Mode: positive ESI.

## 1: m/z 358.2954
intense (above 50% of base peak): m/z 74.0970 [C4H12N+]
moderate (10-50%): m/z 57.0706 [C4H9+] 72.0450 [C3H6NO+] 210.1844 322.2731
faint (below 10%): m/z 67.0549 69.0705 [C5H9+] 71.0499 79.0547 [C6H7+] 81.0703 [C6H9+] 83.0862 85.1015 88.0221 93.0705 [C7H9+] 95.0859 [C7H11+] 109.1017 113.0963 114.0915 [C6H12NO+] 121.1012 134.0603 [C8H8NO+] 151.1115 198.1476 212.1622 224.2010 230.1748 [C12H24NO3+] 238.1806 277.2163 [C18H29O2+] 304.2630
Result: Ion formula C20H40NO4+; adduct and structure open. Retention time: 8.7 min.

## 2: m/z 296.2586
intense (above 50% of base peak): m/z 57.0706 [C4H9+] 127.1119 [C8H15O+]
moderate (10-50%): m/z 67.0549 [C5H7+] 81.0704 [C6H9+] 93.0704 [C7H9+] 95.0860 [C7H11+] 109.1015 [C8H13+] 119.0857 [C9H11+] 135.1169 [C10H15+] 137.0962 [C9H13O+] 279.2317 [C18H31O2+]
faint (below 10%): m/z 55.0549 69.0705 [C5H9+] 79.0548 [C6H7+] 83.0860 [C6H11+] 91.0546 [C7H7+] 97.0652 [C6H9O+] 107.0859 [C8H11+] 121.1014 [C9H13+] 133.1012 135.0805 145.1222 153.1273 [C10H17O+] 169.1222 [C10H17O2+] 181.1587 [C12H21O+] 195.1745 [C13H23O+] 243.2108 [C18H27+] 261.2212 [C18H29O+]
Result: Ion formula C18H34NO2+; adduct and structure open. Retention time: 8.7 min.

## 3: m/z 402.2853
intense (above 50% of base peak): m/z 81.0704 [C6H9+] 95.0860 [C7H11+] 113.0964 [C7H13O+] 121.1014 [C9H13+] 139.1118 [C9H15O+] 277.2162 [C18H29O2+] 295.2269 [C18H31O3+]
moderate (10-50%): m/z 57.0706 [C4H9+] 67.0549 [C5H7+] 69.0705 [C5H9+] 71.0861 [C5H11+] 74.0971 [C4H12N+] 79.0548 [C6H7+] 85.1017 [C6H13+] 90.0555 [C3H8NO2+] 93.0703 [C7H9+] 97.0653 [C6H9O+] 97.1016 [C7H13+] 99.0809 [C6H11O+] 107.0860 [C8H11+] 119.0857 [C9H11+] 123.1171 [C9H15+] 147.1168 [C11H15+] 151.1117 [C10H15O+] 155.1067 [C9H15O2+] 165.1275 [C11H17O+] 183.1380 [C11H19O2+] 203.1276 [C10H19O4+]
Result: Ion formula C21H40NO6+; adduct and structure open. Retention time: 8.7 min.

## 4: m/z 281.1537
intense (above 50% of base peak): m/z 131.0856 [C10H11+] 281.1533 [precursor]
moderate (10-50%): m/z 91.0547 [C7H7+] 107.0859 [C8H11+] 119.0858 [C9H11+] 193.1012 [C15H13+] 195.1170 [C15H15+] 207.1168 [C16H15+] 208.1245 [C16H16+•] 220.1247 [C17H16+•] 222.1402 [C17H18+•] 237.1636 [C18H21+] 263.1424
faint (below 10%): m/z 57.0705 [C4H9+] 81.0705 [C6H9+] 93.0703 [C7H9+] 95.0860 [C7H11+] 105.0703 [C8H9+] 116.0623 129.0701 [C10H9+] 145.1013 [C11H13+] 161.0596 [C10H9O2+] 163.0755 [C10H11O2+] 180.0936 194.1090 209.1326 [C16H17+] 221.1328 [C17H17+] 235.1481 [C18H19+]
Result: Ion formula C19H21O2+; adduct and structure open. Retention time: 8.7 min.

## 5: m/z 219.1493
intense (above 50% of base peak): m/z 112.0760 [C6H10NO+] 134.0601 [C8H8NO+]
moderate (10-50%): m/z 69.0705 [C5H9+] 106.0655 [C7H8N+] 219.1501 [precursor]
Result: Ion C13H19N2O+, likely [M+H]+ of C13H18N2O; structure open. Retention time: 8.7 min.
Chance of each structure for C13H18N2O [M+H]+: 16% N-methyl-N-phenylpiperidine-1-carboxamide, CN(C(=O)N1CCCCC1)c1ccccc1 | 84% something else

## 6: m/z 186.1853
intense (above 50% of base peak): m/z 186.1852 [precursor]
moderate (10-50%): m/z 130.1228 [C7H16NO+] 130.1591 [C8H20N+]
faint (below 10%): m/z 56.0502 [C3H6N+] 57.0342 [C3H5O+] 57.0706 [C4H9+] 72.0450 74.0606 [C3H8NO+] 74.0970 [C4H12N+] 81.0705 102.0916 116.1072 [C6H14NO+] 128.1437 150.0372 152.0329
Result: Ion C11H24NO+, likely [M+H]+ of C11H23NO; structure open. Retention time: 8.8 min.
Chance of each structure for C11H23NO [M+H]+: 31% N,N-dibutylpropanamide, CCCCN(CCCC)C(=O)CC | 69% something else

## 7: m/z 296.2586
intense (above 50% of base peak): m/z 57.0706 [C4H9+] 67.0549 [C5H7+] 81.0704 [C6H9+] 95.0859 [C7H11+] 109.1015 [C8H13+]
moderate (10-50%): m/z 55.0549 [C4H7+] 69.0704 [C5H9+] 71.0863 [C5H11+] 79.0547 [C6H7+] 83.0860 [C6H11+] 85.1017 [C6H13+] 91.0547 [C7H7+] 93.0703 [C7H9+] 97.1017 [C7H13+] 107.0858 [C8H11+] 111.0807 [C7H11O+] 119.0859 [C9H11+] 121.1014 [C9H13+] 123.1171 [C9H15+] 127.1120 [C8H15O+] 135.1170 [C10H15+] 149.1322 [C11H17+] 210.9872 261.2212 [C18H29O+] 277.9576 278.2195 279.2328 [C18H31O2+] 296.2597 [precursor]
Result: Ion formula C18H34NO2+; adduct and structure open. Retention time: 8.8 min.

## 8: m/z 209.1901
intense (above 50% of base peak): m/z 209.1899 [precursor]
moderate (10-50%): m/z 57.0706 [C4H9+] 83.0860 [C6H11+] 85.1017 [C6H13+] 95.0860 [C7H11+] 107.0859 [C8H11+] 109.1015 [C8H13+] 111.0807 [C7H11O+] 121.1014 [C9H13+] 125.0962 [C8H13O+] 135.1169 [C10H15+] 153.1274 [C10H17O+] 167.1431 [C11H19O+]
faint (below 10%): m/z 55.0549 [C4H7+] 59.0499 [C3H7O+] 69.0705 [C5H9+] 71.0862 [C5H11+] 81.0704 [C6H9+] 83.0497 [C5H7O+] 85.0653 [C5H9O+] 93.0704 [C7H9+] 97.0653 [C6H9O+] 97.1018 [C7H13+] 123.1169 [C9H15+] 139.1115 [C9H15O+] 149.1324 [C11H17+] 151.1479 [C11H19+] 191.1796 [C14H23+]
Result: Ion formula C14H25O+; adduct and structure open. Retention time: 8.8 min.
Chance of each structure for C14H26O2 [M+H-H2O]+: 30% 2,4,7,9-Tetramethyl-5-decyne-4,7-diol, CC(C)CC(C)(O)C#CC(C)(O)CC(C)C | 70% something else

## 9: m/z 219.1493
intense (above 50% of base peak): m/z 112.0760 [C6H10NO+] 134.0601 [C8H8NO+]
moderate (10-50%): m/z 69.0705 [C5H9+] 106.0655 [C7H8N+] 219.1501 [precursor]
Result: Ion C13H19N2O+, likely [M+H]+ of C13H18N2O; structure open. Retention time: 8.8 min.
Chance of each structure for C13H18N2O [M+H]+: 16% N-methyl-N-phenylpiperidine-1-carboxamide, CN(C(=O)N1CCCCC1)c1ccccc1 | 84% something else

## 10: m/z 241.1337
intense (above 50% of base peak): m/z 134.0602 [C8H8NO+]
moderate (10-50%): m/z 106.0655 [C7H8N+] 107.0859 [C8H11+]
faint (below 10%): m/z 121.0650 135.0806 [C9H11O+] 163.0754 241.1337 [precursor]
Result: Ion C15H17N2O+, likely [M+H]+ of C15H16N2O; structure open. Retention time: 8.8 min.
Chance of each structure for C15H16N2O [M+H]+: 40% 1,3-Dimethyl-1,3-diphenylurea, CN(C(=O)N(C)c1ccccc1)c1ccccc1 | 60% something else

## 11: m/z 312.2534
intense (above 50% of base peak): m/z 277.2162 [C18H29O2+] 295.2268 [C18H31O3+]
moderate (10-50%): m/z 57.0706 [C4H9+] 81.0705 [C6H9+] 85.0653 [C5H9O+] 93.0703 [C7H9+] 95.0860 [C7H11+] 137.0962 [C9H13O+] 294.2428 [C18H32NO2+]
faint (below 10%): m/z 67.0549 [C5H7+] 69.0705 [C5H9+] 74.0971 79.0549 [C6H7+] 83.0861 [C6H11+] 95.0497 [C6H7O+] 107.0858 [C8H11+] 109.1014 [C8H13+] 112.0760 121.1013 [C9H13+] 123.0808 [C8H11O+] 133.1016 [C10H13+] 135.1167 [C10H15+] 141.0909 [C8H13O2+] 193.1586 [C13H21O+] 212.2015 [C13H26NO+] 235.1701 [C15H23O2+] 240.1962 [C14H26NO2+] 266.1839
Result: Ion formula C18H34NO3+; adduct and structure open. Retention time: 8.8 min.

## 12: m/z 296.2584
intense (above 50% of base peak): m/z 57.0706 [C4H9+] 127.1119 [C8H15O+]
moderate (10-50%): m/z 67.0549 [C5H7+] 69.0705 [C5H9+] 71.0861 [C5H11+] 79.0548 [C6H7+] 81.0704 [C6H9+] 83.0861 [C6H11+] 93.0704 [C7H9+] 95.0860 [C7H11+] 107.0859 [C8H11+] 109.1015 [C8H13+] 119.0858 [C9H11+] 121.1015 [C9H13+] 123.1171 [C9H15+] 135.1169 [C10H15+] 169.1223 [C10H17O2+] 261.2210 279.2318 [C18H31O2+]
faint (below 10%): m/z 55.0549 [C4H7+] 91.0547 [C7H7+] 97.0652 [C6H9O+] 97.1017 [C7H13+] 111.0807 [C7H11O+] 137.0960 [C9H13O+] 141.1274 [C9H17O+] 149.1326 [C11H17+] 153.1276 [C10H17O+]
Result: Ion formula C18H34NO2+; adduct and structure open. Retention time: 8.9 min.

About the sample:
Instrument: Q Exactive HF
Preparation in this study: Culture supernatant extracted by solid phase extraction (PPL); untargeted LC-MS/MS on Q Exactive HF.
Sample: extract: solid phase extraction (PPL); material: culture supernatant
Data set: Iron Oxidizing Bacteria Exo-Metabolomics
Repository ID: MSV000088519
